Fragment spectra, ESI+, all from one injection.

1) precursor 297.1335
>70%: m/z 133.0648 [C9H9O+ loss of C6H12O5]
10-30%: m/z 105.0697 [C8H9+ loss of C7H12O6]
<10%: m/z 113.0583 [C6H9O2+ loss of C9H12O4],134.0718,176.9375,194.9465,248.9406,250.9333
Ion C15H21O6+, likely [M+H]+ of C15H20O6; structure open. Confidence 0.90. Observed at 5.5 min.

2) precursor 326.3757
>70%: m/z 326.3758 [C22H48N+ (precursor)]
10-30%: m/z 186.2202 [C12H28N+ loss of C10H20]
<10%: m/z 184.2050 [C12H26N+ loss of C10H22],187.2248
[M]+ of C22H48N: Didecyl-dimethylammonium, CCCCCCCCCC[N+](C)(C)CCCCCCCCCC, or an isomer much like it. Confidence 0.96. Observed at 7.4 min.
Structure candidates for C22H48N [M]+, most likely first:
- Didecyl-dimethylammonium, CCCCCCCCCC[N+](C)(C)CCCCCCCCCC 0.96
- none of these 0.04

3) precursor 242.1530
>70%: m/z 131.0854 [C10H11+ loss of C6H9NO]
30-70%: m/z 129.0698 [C10H9+ loss of C6H11NO]
10-30%: m/z 157.1026
<10%: m/z 91.0540 [C7H7+ loss of C9H13NO],98.0598 [C5H8NO+ loss of C11H12],128.0607,132.0898,142.0798,230.9342
Composition C16H20NO+; not identified further. Confidence 1.00. Observed at 5.1 min.

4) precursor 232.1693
>70%: m/z 119.0847 [C9H11+ loss of C6H11NO]
10-30%: m/z 91.0545 [C7H7+ loss of C8H15NO],98.0589 [C5H8NO+ loss of C10H14],232.1687 [C15H22NO+ (precursor)]
<10%: m/z 86.0601 [C4H8NO+ loss of C11H14],92.0556,117.0693 [C9H9+ loss of C6H13NO],120.0905,126.0904 [C7H12NO+ loss of C8H10],147.1165 [C11H15+ loss of C4H7NO]
Ion C15H22NO+, likely [M+H]+ of C15H21NO; structure open. Class: Benzene and substituted derivatives. Confidence 0.95. Observed at 5.4 min.

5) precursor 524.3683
>70%: m/z 184.0719 [C5H15NO4P+]
10-30%: m/z 104.1062 [C5H14NO+],524.3685 [C26H55NO7P+ (precursor)]
<10%: m/z 86.0959 [C5H12N+],124.9989 [C2H6O4P+],185.0750,258.1081,341.3030 [C21H41O3+ loss of C5H14NO4P],506.3584
Lipid: LPC 18:0 (C26H54NO7P, [M+H]+). Observed at 7.1 min.

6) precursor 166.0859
>70%: m/z 120.0803 [C8H10N+ phenylalanine immonium]
30-70%: m/z 103.0540 [C8H7+ loss of CH5NO2]
10-30%: m/z 84.9605
<10%: m/z 91.0544 [C7H7+ benzyl/tropylium],93.0702 [C7H9+ loss of C2H3NO2],95.0497 [C6H7O+ loss of C3H5NO],102.9704,104.0578,105.0454,121.0861
[M+H]+, C9H11NO2, NC(Cc1ccccc1)C(=O)O, Phenylalanine [level 2]. Belongs to Organic acids and derivatives > Carboxylic acids and derivatives. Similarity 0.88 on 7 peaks. Observed at 0.5 min.

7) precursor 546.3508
>70%: m/z 487.2771 [C23H45NaO7P+ loss of C3H9N]
30-70%: m/z 104.1064 [C5H14NO+]
10-30%: m/z 146.9808 [C2H5NaO4P+],341.3034 [C21H41O3+],488.2800,546.3504
<10%: m/z 86.0965 [C5H12N+],342.3064,489.2819,506.3596
[M+Na]+ of LPC 18:0, C26H54NO7P; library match, given at the level the spectrum supports. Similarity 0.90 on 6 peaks. Observed at 7.1 min.

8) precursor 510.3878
>70%: m/z 104.1060 [C5H14NO+],184.0723 [C5H15NO4P+]
30-70%: m/z 510.3862 [C26H57NO6P+ (precursor)]
10-30%: m/z 86.0955,124.9977,508.3744
<10%: m/z 105.1094,181.0226,449.2343,507.3219
[M+H]+ of LPC O-18:0, C26H56NO6P; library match, given at the level the spectrum supports. Compound class: ether lysophosphatidylcholine. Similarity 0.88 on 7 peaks. Observed at 7.2 min.

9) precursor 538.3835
>70%: m/z 184.0715 [C5H15NO4P+]
30-70%: m/z 104.1058 [C5H14NO+]
10-30%: m/z 538.3828 [C27H57NO7P+ (precursor)]
<10%: m/z 124.9974,185.0743,340.3198 [C21H42NO2+ loss of C6H15O5P],355.3107,520.3750 [C27H55NO6P+ loss of H2O],521.3761,535.3132
Level 3: LPC 19:0 | C27H56NO7P | [M+H]+. Observed at 7.4 min.

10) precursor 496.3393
>70%: m/z 184.0727 [C5H15NO4P+]
10-30%: m/z 104.1067 [C5H14NO+],496.3392 [C24H51NO7P+ (precursor)]
<10%: m/z 86.0967 [C5H12N+],124.9992 [C2H6O4P+],185.0758,258.1097,313.2734 [C19H37O3+ loss of C5H14NO4P],478.3292
lysophosphatidylcholine; LPC 16:0; C24H50NO7P; [M+H]+. Branching and the place of the chain on the backbone are not determined. Observed at 6.5 min.

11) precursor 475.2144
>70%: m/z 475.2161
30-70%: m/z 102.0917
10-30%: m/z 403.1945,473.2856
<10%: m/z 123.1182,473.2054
Unknown. Observed at 3.8 min.

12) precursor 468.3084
>70%: m/z 184.0730 [C5H15NO4P+]
10-30%: m/z 104.1066 [C5H14NO+],468.3086 [C22H47NO7P+ (precursor)]
<10%: m/z 86.0963 [C5H12N+],124.9980 [C2H6O4P+],185.0754,258.1096,285.2426 [C17H33O3+ loss of C5H14NO4P],450.2986
Lipid: LPC 14:0 (C22H46NO7P, [M+H]+). The spectrum gives chain length, not branching or attachment site. Observed at 5.8 min.

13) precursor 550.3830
>70%: m/z 184.0716 [C5H15NO4P+]
10-30%: m/z 104.1066 [C5H14NO+],550.3846 [C28H57NO7P+ (precursor)]
<10%: m/z 86.0962 [C5H12N+],105.1095,124.9995,185.0761,258.1084 [C8H21NO6P+],367.3156,532.3698 [C28H55NO6P+ loss of H2O]
[M+H]+ of LPC 20:1, C28H56NO7P (rule-based lipid annotation). Observed at 7.2 min.

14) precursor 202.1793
>70%: m/z 102.0915 [C5H12NO+ loss of C6H12O]
30-70%: m/z 202.1797 [C11H24NO2+ (precursor)]
10-30%: m/z 84.0813 [C5H10N+ loss of C6H14O2],85.0649 [C5H9O+ loss of C6H15NO],164.9296
<10%: m/z 81.0695 [C6H9+ loss of C5H15NO2],85.0284,103.0941,123.1171 [C9H15+ loss of C2H9NO2],146.1157 [C7H16NO2+ loss of C4H8]
C11H23NO2, [M+H]+: 4-Hydroxy-1-(2-hydroxyethyl)-2,2,6,6-tetramethylpiperidine or an isomer (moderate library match). CC1(C)CC(O)CC(C)(C)N1CCO. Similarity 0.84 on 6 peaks. Observed at 0.3 min.

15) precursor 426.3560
>70%: m/z 85.0284 [C4H5O2+],426.3560 [C25H48NO4+ (precursor)]
10-30%: m/z 144.1008 [C7H14NO2+],367.2827 [C22H39O4+ loss of C3H9N]
<10%: m/z 83.0860,86.0310,97.0995,247.2435 [C18H31+ loss of C7H17NO4],265.2518 [C18H33O+ loss of C7H15NO3],269.1741 [C15H25O4+ loss of C10H23N]
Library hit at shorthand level: CAR 18:1 | C25H47NO4 | [M+H]+. Class: acylcarnitine. Observed at 7.0 min.

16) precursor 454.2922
>70%: m/z 313.2729 [C19H37O3+ loss of C2H8NO4P]
10-30%: m/z 282.2786 [C18H36NO+ loss of C3H9O6P],314.2758
<10%: m/z 98.9846,109.1008,155.0102 [C3H8O5P+],173.0218,198.0501,283.2823,315.2807
[M+H]+ of LPE 16:0, C21H44NO7P (rule-based lipid annotation). The spectrum gives chain length, not branching or attachment site. Observed at 6.4 min.

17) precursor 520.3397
>70%: m/z 184.0728 [C5H15NO4P+]
10-30%: m/z 104.1067 [C5H14NO+],520.3398 [C26H51NO7P+ (precursor)]
<10%: m/z 86.0967 [C5H12N+],124.9993 [C2H6O4P+],185.0760,258.1093,337.2732,502.3286 [C26H49NO6P+ loss of H2O]
lysophosphatidylcholine; LPC 18:2; C26H50NO7P; [M+H]+. Observed at 6.2 min.

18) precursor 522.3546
>70%: m/z 184.0724 [C5H15NO4P+]
10-30%: m/z 104.1065 [C5H14NO+],522.3541 [C26H53NO7P+ (precursor)]
<10%: m/z 86.0961 [C5H12N+],124.9994 [C2H6O4P+],185.0754,258.1100,339.2881 [C21H39O3+ loss of C5H14NO4P],504.3444 [C26H51NO6P+ loss of H2O]
Fragments are those of a lysophosphatidylcholine. Mass fits LPC 18:1, C26H52NO7P, as [M+H]+. Observed at 6.6 min.

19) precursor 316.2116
>70%: m/z 102.0915 [C5H12NO+]
30-70%: m/z 123.1167 [C9H15+ loss of C7H15NO5]
10-30%: m/z 84.0818 [C5H10N+],115.0386 [C5H7O3+],128.1048,316.2113 [C16H30NO5+ (precursor)]
<10%: m/z 81.0701 [C6H9+],103.0947,105.0353,149.0605 [C9H9O2+ loss of C7H21NO3]
Ion C16H30NO5+, likely [M+H]+ of C16H29NO5; structure open. Class: Fatty Acyls. Confidence 0.90. Observed at 2.3 min.
Structure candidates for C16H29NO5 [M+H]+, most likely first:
- COC(=O)CCC(=O)OCCN1C(C)(C)CC(O)CC1(C)C 0.11
- CC1(C)CC(OC(=O)CCCC(=O)O)CC(C)(C)N1CCO (in silico) 0.03
- COC(=O)CCC(=O)OC1CC(C)(C)N(CCO)C(C)(C)C1 (in silico) 0.03
- none of these 0.83

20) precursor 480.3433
>70%: m/z 104.1072 [C5H14NO+],184.0725 [C5H15NO4P+]
30-70%: m/z 124.9984 [C2H6O4P+],480.3421 [C24H51NO6P+ (precursor)]
10-30%: m/z 86.0962 [C5H12N+],98.9841 [H4O4P+],181.0245 [C5H10O5P+],185.0724,240.0997,339.2844
Ion C24H51NO6P+, likely [M+H]+ of C24H50NO6P; structure open. Class: Glycerophospholipids. Confidence 0.99. Observed at 6.7 min.

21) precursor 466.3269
>70%: m/z 294.3141 [C20H40N+ loss of C3H9O6P]
10-30%: m/z 155.0090 [C3H8O5P+],295.3178,312.3241 [C20H42NO+ loss of C3H7O5P]
<10%: m/z 98.9840,296.3222,313.3259,392.2862,448.3126 [C23H47NO5P+ loss of H2O],466.3287 [C23H49NO6P+ (precursor)]
Ion C23H49NO6P+, likely [M+H]+ of C23H48NO6P; structure open. Class: Glycerophospholipids. Confidence 0.98. Observed at 7.2 min.
Structure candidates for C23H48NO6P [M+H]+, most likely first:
- CCCCCCCCC=CCCCCCCCCNCCOP(=O)(O)OCC(O)CO (in silico) 0.09
- none of these 0.91

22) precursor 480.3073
>70%: m/z 339.2881 [C21H39O3+ loss of C2H8NO4P]
10-30%: m/z 104.1068 [C5H14NO+],184.0722 [C5H15NO4P+],308.2941 [C20H38NO+ loss of C3H9O6P],340.2924
<10%: m/z 95.0857 [C7H11+],124.9994 [C2H6O4P+],135.1154 [C10H15+],155.0091 [C3H8O5P+],309.2992
Composition C23H47NO7P+; not identified further. Class: Glycerophospholipids. Confidence 1.00. Observed at 6.6 min.

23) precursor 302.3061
>70%: m/z 302.3054 [C18H40NO2+ (precursor)]
10-30%: m/z 284.2948 [C18H38NO+ loss of H2O]
<10%: m/z 88.0766,106.0855,258.2820,266.9545
Composition C18H40NO2+; not identified further. Confidence 1.00. Observed at 5.9 min.

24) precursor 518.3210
>70%: m/z 459.2474 [C21H41NaO7P+ loss of C3H9N]
30-70%: m/z 104.1066 [C5H14NO+]
10-30%: m/z 146.9811 [C2H5NaO4P+],313.2724 [C19H37O3+],460.2505,518.3207
<10%: m/z 86.0975 [C5H12N+],184.0729,314.2772,478.3273
Level 3: C24H50NO7P | [M+Na]+ | LPC 16:0 or isomer. Compound class: lysophosphatidylcholine. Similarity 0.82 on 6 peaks. Observed at 6.5 min.

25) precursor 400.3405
>70%: m/z 85.0285 [C4H5O2+],400.3416 [C23H46NO4+ (precursor)]
10-30%: m/z 144.1007 [C7H14NO2+],341.2674 [C20H37O4+ loss of C3H9N]
<10%: m/z 85.1018,86.0322,239.2365 [C16H31O+ loss of C7H15NO3],283.2599 [C18H35O2+ loss of C5H11NO2],342.2688
Composition C23H46NO4+; not identified further. Class: Fatty Acyls. Confidence 1.00. Observed at 6.8 min.

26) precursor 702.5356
>70%: m/z 184.0709 [C5H15NO4P+]
30-70%: m/z 339.2861 [C21H39O3+]
10-30%: m/z 226.9504,340.2856 [C20H38NO3+]
<10%: m/z 279.2613,313.2713 [C19H37O3+],364.2542,561.5131,700.4629,700.9601
Composition C39H77NO7P+; not identified further. Class: Glycerophospholipids. Confidence 0.96. Observed at 8.3 min.

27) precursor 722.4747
>70%: m/z 184.0705,722.4743 [C40H69NO8P+ (precursor)]
<10%: m/z 185.0743,279.2664 [C19H35O+],361.2706,519.2535,542.4866,681.4916,720.5615
PC 32:6, C40H68NO8P, [M+H]+; phosphatidylcholine by its class-specific fragments. Observed at 8.1 min.

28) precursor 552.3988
>70%: m/z 184.0713 [C5H15NO4P+]
30-70%: m/z 552.3968 [C28H59NO7P+ (precursor)]
10-30%: m/z 104.1060 [C5H14NO+]
<10%: m/z 86.0958,124.9989,185.0738,220.9328,258.1051,369.3361,534.3871 [C28H57NO6P+ loss of H2O]
LPC 20:0, C28H58NO7P, [M+H]+; lysophosphatidylcholine by its class-specific fragments. Observed at 7.7 min.

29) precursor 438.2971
>70%: m/z 266.2838 [C18H36N+ loss of C3H9O6P]
10-30%: m/z 267.2866,284.2944 [C18H38NO+ loss of C3H7O5P],438.2968 [C21H45NO6P+ (precursor)]
<10%: m/z 84.0804 [C5H10N+],155.0099 [C3H8O5P+],285.2981,364.2626 [C18H39NO4P+ loss of C3H6O2],420.2865 [C21H43NO5P+ loss of H2O]
C21H44NO6P, seen as [M+H]+: LPE O-16:1. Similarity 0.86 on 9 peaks. Observed at 6.6 min.

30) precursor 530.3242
>70%: m/z 389.3045 [C25H41O3+ loss of C2H8NO4P]
10-30%: m/z 358.3098 [C24H40NO+ loss of C3H9O6P],390.3061
<10%: m/z 95.0843 [C7H11+],107.0855 [C8H11+],145.1011 [C11H13+],147.1150 [C11H15+],216.0652 [C12H10NO3+],391.3133,473.2652 [C24H42O7P+ loss of C3H7N]
Lipid: LPE 22:4 (C27H48NO7P, [M+H]+). Observed at 6.7 min.

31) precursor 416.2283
>70%: m/z 202.1071 [C9H16NO4+]
30-70%: m/z 123.1173 [C9H15+],216.1227 [C10H18NO4+]
10-30%: m/z 115.0384 [C5H7O3+],145.0488 [C6H9O4+],159.0656 [C7H11O4+],203.1114,416.2269 [C20H34NO8+ (precursor)]
<10%: m/z 102.0908 [C5H12NO+],217.1255
Ion C20H34NO8+, likely [M+H]+ of C20H33NO8; structure open. Confidence 0.95. Observed at 2.9 min.

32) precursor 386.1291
>70%: m/z 229.1090
30-70%: m/z 230.1147,231.1236 [C12H15N4O+ loss of C6H5NO2S],386.1288 [C18H20N5O3S+ (precursor)]
10-30%: m/z 156.0117 [C6H6NO2S+]
<10%: m/z 106.0628,108.0449 [C6H6NO+],215.0948 [C8H15N4OS+ loss of C10H5NO2],232.1293,320.1560
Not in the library, but it fragments like Sulfapyrazole (Cc1cc(NS(=O)(=O)c2ccc(N)cc2)n(-c2ccccc2)n1) offset by +57.0215 = +C2H3NO. So [M+H]+ of C18H19N5O3S. The formula is firmer than the structure. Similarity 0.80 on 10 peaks. Observed at 5.3 min.

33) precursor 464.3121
>70%: m/z 292.2997 [C20H38N+ loss of C3H9O6P]
10-30%: m/z 293.3021,310.3095 [C20H40NO+ loss of C3H7O5P],464.3125 [C23H47NO6P+ (precursor)]
<10%: m/z 98.9842,155.0102 [C3H8O5P+],311.3121,359.1859,390.2777 [C20H41NO4P+ loss of C3H6O2],446.3019 [C23H45NO5P+ loss of H2O]
Ion C23H47NO6P+, likely [M+H]+ of C23H46NO6P; structure open. Class: Glycerophospholipids. Confidence 0.98. Observed at 6.7 min.
Structure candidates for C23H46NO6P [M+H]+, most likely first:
- CCCCCC=CCC=CCCCCCCCCNCCOP(=O)(O)OCC(O)CO (in silico) 0.14
- none of these 0.86

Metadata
Source: Mus musculus
Mass spectrometer: impact
Preparation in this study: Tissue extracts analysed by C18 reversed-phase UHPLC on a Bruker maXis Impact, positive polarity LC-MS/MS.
Method: C18 RP-UHPLC positive maXis Impact
Material: vagina
